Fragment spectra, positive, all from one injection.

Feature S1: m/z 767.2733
# +++ > 30 %
395.1314 [C17H24NaO9+]
# ++ 5–30 %
396.1344; 233.0782 [C11H14NaO4+]; 232.0706 [C11H13NaO4+•]
Annotation: Ion formula C34H48NaO18+; adduct and structure open. Likely class: Organooxygen compounds. Estimated probability 0.98. tR 2.1 min.

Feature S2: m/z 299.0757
# +++ > 30 %
153.0183 [C7H5O4+]
# ++ 5–30 %
299.0759 [C13H15O8+ (precursor)]; 171.0291 [C7H7O5+]; 129.0547 [C6H9O3+]; 111.0441 [C6H7O2+]; 85.0286 [C4H5O2+]; 83.0493 [C5H7O+]; 81.0338 [C5H5O+]; 69.0338 [C4H5O+]; 55.0547 [C4H7+]
# + ≤ 5 %
57.0340 [C3H5O+]
Annotation: Best formula C13H14O8 as [M+H]+; not identified further. tR 2.2 min.

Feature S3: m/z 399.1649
# +++ > 30 %
163.0752 [C10H11O2+]; 131.0492 [C9H7O+]; 85.0285 [C4H5O2+]
# ++ 5–30 %
373.4573; 150.9184; 148.0520; 135.9321; 127.9262; 127.0392 [C6H7O3+]; 103.0539 [C8H7+]; 57.0339 [C3H5O+]
Annotation: Ion formula C19H27O9+; adduct and structure open. Estimated probability 1.00. tR 2.2 min.

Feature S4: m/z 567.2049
# +++ > 30 %
567.2046 [C25H36NaO13+ (precursor)]; 205.0473 [C9H10NaO4+]
# ++ 5–30 %
476.1439; 362.9953; 328.1928; 307.1161 [C14H20NaO6+]; 293.1000 [C13H18NaO6+]; 143.9993; 110.9564; 52.9362
Annotation: C25H36NaO13+; most likely C25H36O13 as [M+Na]+. No structure assigned. Estimated probability 0.92. tR 2.3 min.

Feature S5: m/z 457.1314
# +++ > 30 %
457.1311 [C18H26NaO12+ (precursor)]; 295.0783 [C12H16NaO7+]
# ++ 5–30 %
296.0819; 279.0836 [C12H16NaO6+]; 263.0525 [C11H12NaO6+]
Annotation: C18H26NaO12+; most likely C18H26O12 as [M+Na]+. No structure assigned. Likely class: Prenol lipids. Estimated probability 0.99. tR 2.3 min.
Structure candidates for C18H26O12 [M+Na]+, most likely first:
  0.40 COC(=O)CC1C(C(=O)OC)=COC(OC2OC(CO)C(O)C(O)C2O)C1=CCO
  0.60 other

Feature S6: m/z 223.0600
# +++ > 30 %
149.0234 [C8H5O3+ (C3H6O2 lost)]
# ++ 5–30 %
223.0600 [C11H11O5+ (precursor)]; 191.0338 [C10H7O4+ (CH4O lost)]; 181.0493 [C9H9O4+ (C2H2O lost)]; 167.0338 [C8H7O4+ (C3H4O lost)]; 163.0391 [C9H7O3+ (C2H4O2 lost)]; 153.0548 [C8H9O3+ (C3H2O2 lost)]; 121.0284 [C7H5O2+]; 111.0439 [C6H7O2+]; 107.0490 [C7H7O+]
Annotation: Ion formula C11H11O5+; adduct and structure open. Estimated probability 1.00. tR 2.3 min.

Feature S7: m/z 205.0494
# +++ > 30 %
205.0496 [C11H9O4+ (precursor)]; 177.0544 [C10H9O3+ (CO lost)]; 173.0232; 149.0597 [C9H9O2+ (C2O2 lost)]; 145.0287 [C9H5O2+ (C2H4O2 lost)]; 135.0439 [C8H7O2+ (C3H2O2 lost)]; 105.0700 [C8H9+ (C3O4 lost)]
# ++ 5–30 %
202.9575; 187.1117; 187.0748; 177.0908; 163.0754; 161.0594 [C10H9O2+ (CO2 lost)]; 159.0804; 145.0649; 125.0999; 121.0648 [C8H9O+ (C3O3 lost)]; 121.0285 [C7H5O2+ (C4H4O2 lost)]; 117.0699 [C9H9+ (C2O4 lost)]; 110.9401
# + ≤ 5 %
196.9928; 116.9013
Annotation: Ion formula C11H9O4+; adduct and structure open. Estimated probability 0.99. tR 2.3 min.

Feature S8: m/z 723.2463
# +++ > 30 %
131.0491 [C9H7O+]
# ++ 5–30 %
723.2523 [C32H44NaO17+ (precursor)]; 381.1140; 351.1052 [C15H20NaO8+]; 268.9496; 219.0624 [C10H12NaO4+]; 185.0576 [C10H10NaO2+]; 181.1313; 175.0364 [C8H8NaO3+]; 163.0753 [C10H11O2+]; 161.0598 [C10H9O2+]; 103.0541 [C8H7+]; 65.9224
Annotation: C32H44NaO17+; most likely C32H44O17 as [M+Na]+. No structure assigned. Estimated probability 0.96. tR 2.3 min.

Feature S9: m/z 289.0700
# +++ > 30 %
243.0645 [C14H11O4+ (CH2O2 lost)]; 215.0702 [C13H11O3+ (C2H2O3 lost)]; 171.0288; 153.0184 [C7H5O4+]; 149.0234 [C8H5O3+]; 135.0438 [C8H7O2+]; 127.0387 [C6H7O3+]; 107.0491 [C7H7O+]
# ++ 5–30 %
289.0705 [C15H13O6+ (precursor)]; 271.0603 [C15H11O5+ (H2O lost)]; 262.3104; 234.9799; 231.0630; 208.7801; 179.0694; 178.1931; 167.0336 [C8H7O4+]; 163.0391 [C9H7O3+]; 151.0385; 123.0443 [C7H7O2+]; 94.9329; 90.9764
Annotation: C15H12O6, [M+H]+: Dihydrokaempferol or an isomer (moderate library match). O=C1c2c(O)cc(O)cc2OC(c2ccc(O)cc2)C1O. (Phenylpropanoids and polyketides / Flavonoids). tR 2.4 min.

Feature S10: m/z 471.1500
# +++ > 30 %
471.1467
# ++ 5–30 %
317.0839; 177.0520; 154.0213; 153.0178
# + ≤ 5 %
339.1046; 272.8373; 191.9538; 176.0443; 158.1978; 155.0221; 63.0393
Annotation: No confident match or formula. tR 2.4 min.

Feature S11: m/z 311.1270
# +++ > 30 %
279.1009 [C18H15O3+ (CH4O lost)]; 247.0745 [C17H11O2+ (C2H8O2 lost)]; 187.0747 [C12H11O2+]; 137.0597 [C8H9O2+]
# ++ 5–30 %
296.1040; 280.1063; 261.0920 [C18H13O2+ (CH6O2 lost)]; 251.1066 [C17H15O2+ (C2H4O2 lost)]; 219.0804 [C16H11O+ (C3H8O3 lost)]
# + ≤ 5 %
256.3145; 214.7901; 109.0647 [C7H9O+]
Annotation: Ion formula C19H19O4+; adduct and structure open. Estimated probability 0.99. tR 2.4 min.

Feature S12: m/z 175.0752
# +++ > 30 %
175.0754 [C11H11O2+ (precursor)]
# ++ 5–30 %
160.0517 [C10H8O2+•]; 147.0801 [C10H11O+ (CO lost)]; 133.1009; 129.0697 [C10H9+ (CH2O2 lost)]; 119.0854 [C9H11+ (C2O2 lost)]; 115.0542 [C9H7+ (C2H4O2 lost)]; 105.0699 [C8H9+ (C3H2O2 lost)]; 91.0541 [C7H7+ (C4H4O2 lost)]
# + ≤ 5 %
151.9383; 147.1165; 147.0436 [C9H7O2+ (C2H4 lost)]; 143.0492 [C10H7O+ (CH4O lost)]; 133.0643 [C9H9O+ (C2H2O lost)]; 131.0851 [C10H11+ (CO2 lost)]; 127.9605; 125.0025; 117.0697 [C9H9+ (C2H2O2 lost)]; 109.0586; 83.0059; 56.9653
Annotation: Ion formula C11H11O2+; adduct and structure open. Estimated probability 1.00. tR 2.4 min.

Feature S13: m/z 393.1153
# +++ > 30 %
393.1151 [C17H22NaO9+ (precursor)]
# ++ 5–30 %
231.0626 [C11H12NaO4+]; 185.0420 [C6H10NaO5+]
# + ≤ 5 %
300.1083; 280.1346; 230.0550 [C11H11NaO4+•]; 216.0885; 56.8948
Annotation: C17H22NaO9+; most likely C17H22O9 as [M+Na]+. No structure assigned. Estimated probability 1.00. tR 2.5 min.
Structure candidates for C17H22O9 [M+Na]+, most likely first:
  0.12 sinapaldehyde glucoside, COc1cc(C=CC=O)cc(OC)c1OC1OC(CO)C(O)C(O)C1O
  0.88 other

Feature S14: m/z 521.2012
# +++ > 30 %
131.0491 [C9H7O+]
# ++ 5–30 %
163.0753 [C10H11O2+]; 161.0596 [C10H9O2+]; 132.0523; 103.0542 [C8H7+]
Annotation: Ion formula C26H33O11+; adduct and structure open. Estimated probability 1.00. tR 2.5 min.

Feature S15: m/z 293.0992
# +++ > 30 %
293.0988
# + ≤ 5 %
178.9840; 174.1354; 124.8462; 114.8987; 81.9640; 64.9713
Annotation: No confident match or formula. tR 2.5 min.

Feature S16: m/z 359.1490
# +++ > 30 %
137.0599 [C8H9O2+]; 131.0492 [C9H7O+]
# ++ 5–30 %
314.1058; 175.0749 [C11H11O2+]; 163.0752 [C10H11O2+]; 161.0597 [C10H9O2+]; 105.0703 [C8H9+]; 103.0541 [C8H7+]
# + ≤ 5 %
236.7293; 187.0759 [C12H11O2+]; 163.0450
Annotation: Ion formula C20H23O6+; adduct and structure open. Estimated probability 1.00. tR 2.5 min.

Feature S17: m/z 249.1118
# +++ > 30 %
249.1118 [C14H17O4+ (precursor)]
# ++ 5–30 %
231.1013 [C14H15O3+ (H2O lost)]; 204.0778 [C12H12O3+•]; 189.0903 [C12H13O2+ (C2H4O2 lost)]; 187.0753 [C12H11O2+ (C2H6O2 lost)]; 171.0811 [C12H11O+ (C2H6O3 lost)]; 161.0957 [C11H13O+ (C3H4O3 lost)]; 159.0804 [C11H11O+ (C3H6O3 lost)]; 157.0648 [C11H9O+ (C3H8O3 lost)]; 143.0855 [C11H11+]; 131.0855 [C10H11+]; 129.0699 [C10H9+]
# + ≤ 5 %
231.1387; 221.1168 [C13H17O3+ (CO lost)]; 199.0753 [C13H11O2+ (CH6O2 lost)]; 175.0748 [C11H11O2+ (C3H6O2 lost)]; 170.0723; 161.0594 [C10H9O2+ (C4H8O2 lost)]; 145.0648 [C10H9O+]; 144.0576; 141.0700 [C11H9+]; 133.0645 [C9H9O+]
Annotation: Ion formula C14H17O4+; adduct and structure open. Estimated probability 1.00. tR 2.5 min.

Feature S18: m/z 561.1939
# +++ > 30 %
561.1941 [C26H34NaO12+ (precursor)]; 399.1414 [C20H24NaO7+]
# ++ 5–30 %
365.1208 [C16H22NaO8+]; 351.1050 [C15H20NaO8+]; 219.0630 [C10H12NaO4+]; 202.0600 [C10H11NaO3+•]; 175.0365 [C8H8NaO3+]
# + ≤ 5 %
400.1439; 381.1160 [C16H22NaO9+]; 366.1241; 352.1085; 309.0939 [C13H18NaO7+]; 185.0414 [C6H10NaO5+]
Annotation: C26H34NaO12+; most likely C26H34O12 as [M+Na]+. No structure assigned. Likely class: Lignan glycosides. Estimated probability 0.99. tR 2.5 min.
Structure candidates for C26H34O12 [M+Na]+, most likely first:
  0.45 Citrusin A, COc1cc(C=CCO)ccc1OC(CO)C(O)c1ccc(OC2OC(CO)C(O)C(O)C2O)c(OC)c1
  0.04 COc1cc(C(O)C(COC2OC(CO)C(O)C(O)C2O)Oc2ccc(C=CCO)cc2OC)ccc1O
  0.03 COc1ccc(C=CCO)cc1OC(CO)C(O)c1ccc(OC2OC(CO)C(O)C(O)C2O)c(OC)c1
  0.48 other

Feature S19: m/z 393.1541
# +++ > 30 %
197.0812 [C10H13O4+]; 179.0709 [C10H11O3+]; 151.0392 [C8H7O3+]; 125.0596 [C7H9O2+]; 73.0289 [C3H5O2+]
# ++ 5–30 %
198.0824; 110.0366; 55.9927; 52.9529
Annotation: Ion formula C20H25O8+; adduct and structure open. Likely class: Organooxygen compounds. Estimated probability 1.00. tR 2.6 min.

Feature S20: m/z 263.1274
# +++ > 30 %
263.1275 [C15H19O4+ (precursor)]; 217.1225 [C14H17O2+ (CH2O2 lost)]
# ++ 5–30 %
245.1176 [C15H17O3+ (H2O lost)]; 189.1275 [C13H17O+ (C2H2O3 lost)]; 179.0699
# + ≤ 5 %
227.1068 [C15H15O2+ (2 H2O lost)]; 219.1035; 217.0503; 203.1074; 201.1276 [C14H17O+ (CH2O3 lost)]; 199.1129; 177.0907; 173.1329 [C13H17+ (C2H2O4 lost)]; 171.1165 [C13H15+ (C2H4O4 lost)]; 161.0955 [C11H13O+]; 147.0793; 145.1009 [C11H13+]; 131.0852 [C10H11+]; 119.0859; 107.0491; 105.0698 [C8H9+]; 76.8852
Annotation: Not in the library, but it fragments like 8,9-epoxy-14-oxo-germacra-1,10E,4,5Z,7,11-trienolide (C=C1C(=O)OC2C=C(C)CCC=C(C=O)C3OC3C12) offset by +2.0157 = +H2. (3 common, 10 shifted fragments) Ion C15H19O4+, neutral C15H18O4. The formula is firmer than the structure. tR 2.6 min.

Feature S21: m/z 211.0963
# +++ > 30 %
179.0701 [C10H11O3+ (CH4O lost)]
# ++ 5–30 %
211.0954 [C11H15O4+ (precursor)]; 193.0858 [C11H13O3+ (H2O lost)]; 180.0740; 165.0913 [C10H13O2+ (CH2O2 lost)]; 151.0753 [C9H11O2+ (C2H4O2 lost)]; 137.0601 [C8H9O2+ (C3H6O2 lost)]; 133.0648 [C9H9O+ (C2H6O3 lost)]; 123.0438 [C7H7O2+ (C4H8O2 lost)]; 105.0700 [C8H9+]; 95.0492 [C6H7O+]; 91.0544 [C7H7+]
# + ≤ 5 %
155.0705 [C8H11O3+ (C3H4O lost)]; 151.0395 [C8H7O3+ (C3H8O lost)]; 150.0673; 71.0495 [C4H7O+]
Annotation: Ion formula C11H15O4+; adduct and structure open. Estimated probability 1.00. tR 2.7 min.

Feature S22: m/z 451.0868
# +++ > 30 %
153.0182 [C7H5O4+]
# ++ 5–30 %
137.0596 [C8H9O2+]; 111.0441 [C6H7O2+]
# + ≤ 5 %
154.0215
Annotation: Ion formula C20H19O12+; adduct and structure open. Likely class: Benzene and substituted derivatives. Estimated probability 1.00. tR 2.7 min.

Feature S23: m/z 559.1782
# +++ > 30 %
559.1796 [C26H32NaO12+ (precursor)]
# ++ 5–30 %
397.1256 [C20H22NaO7+]; 365.1199 [C16H22NaO8+]; 351.1040 [C15H20NaO8+]
# + ≤ 5 %
347.3829; 302.8870; 219.7487; 178.7841; 175.0362 [C8H8NaO3+]; 85.9278; 68.0803
Annotation: Ion formula C26H32NaO12+; adduct and structure open. Estimated probability 0.90. tR 2.7 min.

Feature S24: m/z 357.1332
# +++ > 30 %
357.1296 [C20H21O6+ (precursor)]; 309.1115 [C19H17O4+ (CH4O2 lost)]; 277.0857 [C18H13O3+ (C2H8O3 lost)]; 215.0703 [C13H11O3+]; 203.0697 [C12H11O3+]; 177.0545 [C10H9O3+]; 137.0598 [C8H9O2+]
# ++ 5–30 %
327.1219 [C19H19O5+ (CH2O lost)]; 321.1122 [C20H17O4+ (2 H2O lost)]; 307.0959 [C19H15O4+ (CH6O2 lost)]; 295.0947; 294.0868; 289.0854 [C19H13O3+ (CH8O3 lost)]; 249.0901 [C17H13O2+]; 247.0743; 187.0747 [C12H11O2+]; 185.0588 [C12H9O2+]; 175.0751 [C11H11O2+]; 165.0544 [C9H9O3+]; 161.0594 [C10H9O2+]; 125.0599 [C7H9O2+]; 55.0183 [C3H3O+]
Annotation: Ion formula C20H21O6+; adduct and structure open. Estimated probability 1.00. tR 2.7 min.
Structure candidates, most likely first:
  0.17 Balanophonin, COc1cc(C2Oc3c(OC)cc(C=CC=O)cc3C2CO)ccc1O as [M+H]+
  0.04 Erythro-Guaiacylglycerol-beta-coniferyl aldehyde ether, COc1cc(C(O)C(CO)Oc2ccc(C=CC=O)cc2OC)ccc1O as [M+H-H2O]+
  0.03 Pluviatilol, COc1cc(C2OCC3C(c4ccc5c(c4)OCO5)OCC23)ccc1O as [M+H]+
  0.76 other

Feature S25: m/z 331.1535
# +++ > 30 %
255.1015 [C16H15O3+ (C3H8O2 lost)]; 227.1065 [C15H15O2+]; 189.0909 [C12H13O2+]; 151.0753 [C9H11O2+]; 137.0597 [C8H9O2+]
# ++ 5–30 %
331.1486; 313.1424 [C19H21O4+ (H2O lost)]; 287.1276 [C17H19O4+ (C2H4O lost)]; 285.1118 [C17H17O4+ (C2H6O lost)]; 253.1218 [C17H17O2+ (C2H6O3 lost)]; 253.0856 [C16H13O3+ (C3H10O2 lost)]; 225.0913 [C15H13O2+]; 223.0754; 221.0957 [C16H13O+]; 221.0597; 195.0804 [C14H11O+]; 163.0754 [C10H11O2+]; 161.0596 [C10H9O2+]; 157.0650 [C11H9O+]; 149.0597 [C9H9O2+]; 119.0490 [C8H7O+]; 91.0544 [C7H7+]
Annotation: Ion formula C19H23O5+; adduct and structure open. Estimated probability 1.00. tR 2.7 min.

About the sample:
Source given for the study: C57BL/6N
Instrument: Q Exactive
Extract: methanol-water (1:1)
Latitude and longitude as deposited: 42.06 N, 87.67 W
Time: surgery
Method: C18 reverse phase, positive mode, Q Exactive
Material: rodent bedding
Project: ONR Primary - Stool
